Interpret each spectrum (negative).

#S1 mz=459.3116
459.3131:100[C28H43O5- precursor] 323.2743:88[C24H35-] 69.0336:13 361.2898:6[C27H37-]
Result: The ion is C28H43O5-. Confidence 0.94.

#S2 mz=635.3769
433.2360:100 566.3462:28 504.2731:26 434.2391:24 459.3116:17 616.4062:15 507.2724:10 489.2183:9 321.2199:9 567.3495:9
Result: No annotation.

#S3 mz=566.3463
506.3253:100[C25H49NO7P-] 281.2488:67[C18H33O2-] 566.3463:33[C27H53NO9P- precursor] 224.0696:5[C7H15NO5P-] 78.9591:3
Result: lysophosphatidylcholine; LPC 18:1; C26H52NO7P; [M+HCOO]-. Possibly an in-source product of S2.

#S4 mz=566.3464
506.3253:100[C25H49NO7P-] 281.2487:67[C18H33O2-] 566.3464:39[C27H53NO9P- precursor] 224.0697:6[C7H15NO5P-] 78.9589:4
Result: lysophosphatidylcholine; LPC 18:1; C26H52NO7P; [M+HCOO]-. May be an in-source fragment of S2.

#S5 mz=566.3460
506.3250:100[C25H49NO7P-] 281.2484:65[C18H33O2-] 566.3459:35[C27H53NO9P- precursor] 224.0695:4[C7H15NO5P-] 78.9590:3
Result: lysophosphatidylcholine; LPC 18:1; C26H52NO7P; [M+HCOO]-. Possibly an in-source product of S2.

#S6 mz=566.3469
506.3255:100[C25H49NO7P-] 281.2488:68[C18H33O2-] 566.3469:33[C27H53NO9P- precursor] 224.0700:5[C7H15NO5P-] 78.9591:3
Result: LPC 18:1, C26H52NO7P, [M+HCOO]-; lysophosphatidylcholine by its class-specific fragments. The chain is known only by its carbons and double bonds. May be an in-source fragment of S2.

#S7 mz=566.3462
506.3252:100[C25H49NO7P-] 281.2487:81[C18H33O2-] 78.9589:32[O3P-] 224.0697:6[C7H15NO5P-] 152.9961:4[C3H6O5P-] 168.0432:4[C4H11NO4P-]
Result: LPC 18:1, C26H52NO7P, [M+HCOO]-; lysophosphatidylcholine by its class-specific fragments. Possibly an in-source product of S2.

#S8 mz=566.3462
506.3252:100[C25H49NO7P-] 281.2487:67[C18H33O2-] 78.9589:24[O3P-] 152.9962:4 224.0700:4 168.0433:3
Result: Level 3: LPC 18:1 | C26H52NO7P | [M+HCOO]-. Double-bond position and branching are not determined. May be an in-source fragment of S2.

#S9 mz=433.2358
152.9958:100[C3H6O5P-] 78.9589:76[O3P-] 433.2360:18[C21H38O7P- precursor] 96.9696:8[H2O4P-] 171.0063:3 150.9802:2
Result: C21H38O7P-; most likely C21H39O7P as [M-H]-. No structure assigned. Confidence 1.00.

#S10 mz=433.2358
152.9960:100[C3H6O5P-] 78.9589:87[O3P-] 433.2361:20[C21H38O7P- precursor] 96.9696:8[H2O4P-] 171.0066:3 150.9807:2
Result: C21H38O7P-; most likely C21H39O7P as [M-H]-. No structure assigned. Confidence 1.00.

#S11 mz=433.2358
152.9959:100[C3H6O5P-] 78.9589:62[O3P-] 433.2357:10[C21H38O7P- precursor] 96.9696:8[H2O4P-] 171.0064:4[C3H8O6P-] 150.9805:2
Result: C21H38O7P-; most likely C21H39O7P as [M-H]-. No structure assigned. Class: Glycerophospholipids. Confidence 1.00.

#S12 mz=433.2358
152.9956:100[C3H6O5P-] 78.9589:84[O3P-] 433.2358:18[C21H38O7P- precursor] 96.9696:7[H2O4P-] 171.0061:3
Result: C21H38O7P-; most likely C21H39O7P as [M-H]-. No structure assigned. Confidence 1.00.

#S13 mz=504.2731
279.2331:100[C18H31O2-] 504.2735:72[C24H43NO8P- precursor] 78.9589:32[O3P-] 152.9959:30[C3H6O5P-] 224.0329:6[C6H11NO6P-] 242.0444:3 96.9699:2 392.1130:2
Result: C24H43NO8P-; most likely C24H44NO8P as [M-H]-. No structure assigned. Class: Glycerophospholipids. Confidence 0.99.
Chance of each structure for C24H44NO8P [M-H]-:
18% CCCCCC=CCC=CCCCCCCCC(=O)OCC(O)COP(=O)(O)OCCNC=O (in silico)
6% CCCCC=CCC=CCCCCCCCC(=O)NCCOP(=O)(O)OCC(O)COC(C)=O
76% not listed

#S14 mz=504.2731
279.2331:100[C18H31O2-] 504.2728:50[C24H43NO8P- precursor] 78.9589:23[O3P-] 152.9959:21[C3H6O5P-] 307.2641:8[C20H35O2-] 224.0333:5[C6H11NO6P-]
Result: C24H43NO8P-; most likely C24H44NO8P as [M-H]-. No structure assigned. Class: Glycerophospholipids. Confidence 0.99.
Chance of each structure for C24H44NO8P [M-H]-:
18% CCCCCC=CCC=CCCCCCCCC(=O)OCC(O)COP(=O)(O)OCCNC=O (in silico)
6% CCCCC=CCC=CCCCCCCCC(=O)NCCOP(=O)(O)OCC(O)COC(C)=O
76% not listed

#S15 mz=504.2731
279.2330:100[C18H31O2-] 504.2732:52[C24H43NO8P- precursor] 152.9958:14[C3H6O5P-] 78.9589:11[O3P-]
Result: C24H43NO8P-; most likely C24H44NO8P as [M-H]-. No structure assigned. Class: Glycerophospholipids. Confidence 0.99.
Chance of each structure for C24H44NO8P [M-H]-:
18% CCCCCC=CCC=CCCCCCCCC(=O)OCC(O)COP(=O)(O)OCCNC=O (in silico)
6% CCCCC=CCC=CCCCCCCCC(=O)NCCOP(=O)(O)OCC(O)COC(C)=O
76% not listed

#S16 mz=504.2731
279.2331:100[C18H31O2-] 504.2738:100[C24H43NO8P- precursor] 152.9959:43[C3H6O5P-] 78.9589:40[O3P-]
Result: C24H43NO8P-; most likely C24H44NO8P as [M-H]-. No structure assigned. Class: Glycerophospholipids. Confidence 0.99.
Chance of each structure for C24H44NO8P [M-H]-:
18% CCCCCC=CCC=CCCCCCCCC(=O)OCC(O)COP(=O)(O)OCCNC=O (in silico)
6% CCCCC=CCC=CCCCCCCCC(=O)NCCOP(=O)(O)OCC(O)COC(C)=O
76% not listed

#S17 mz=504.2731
279.2330:100[C18H31O2-] 504.2735:64[C24H43NO8P- precursor] 78.9589:30[O3P-] 152.9959:29[C3H6O5P-] 224.0333:6[C6H11NO6P-] 96.9697:3
Result: C24H43NO8P-; most likely C24H44NO8P as [M-H]-. No structure assigned. Class: Glycerophospholipids. Confidence 0.99.
Chance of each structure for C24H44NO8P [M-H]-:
18% CCCCCC=CCC=CCCCCCCCC(=O)OCC(O)COP(=O)(O)OCCNC=O (in silico)
6% CCCCC=CCC=CCCCCCCCC(=O)NCCOP(=O)(O)OCC(O)COC(C)=O
76% not listed

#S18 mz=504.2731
279.2330:100[C18H31O2-] 504.2724:60[C24H43NO8P- precursor] 78.9589:28[O3P-] 152.9960:26[C3H6O5P-] 307.2642:8[C20H35O2-] 224.0331:6[C6H11NO6P-]
Result: C24H43NO8P-; most likely C24H44NO8P as [M-H]-. No structure assigned. Class: Glycerophospholipids. Confidence 0.99.
Chance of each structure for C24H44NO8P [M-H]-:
18% CCCCCC=CCC=CCCCCCCCC(=O)OCC(O)COP(=O)(O)OCCNC=O (in silico)
6% CCCCC=CCC=CCCCCCCCC(=O)NCCOP(=O)(O)OCC(O)COC(C)=O
76% not listed

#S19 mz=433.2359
152.9959:100[C3H6O5P-] 433.2362:55[C21H38O7P- precursor] 78.9589:15[O3P-] 171.0065:5[C3H8O6P-] 96.9697:2
Result: C21H38O7P-; most likely C21H39O7P as [M-H]-. No structure assigned. Confidence 1.00.

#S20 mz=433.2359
152.9960:100[C3H6O5P-] 433.2360:52[C21H38O7P- precursor] 78.9589:19[O3P-] 321.2202:6[C16H34O4P-] 171.0067:5[C3H8O6P-]
Result: C21H38O7P-; most likely C21H39O7P as [M-H]-. No structure assigned. Confidence 0.99.
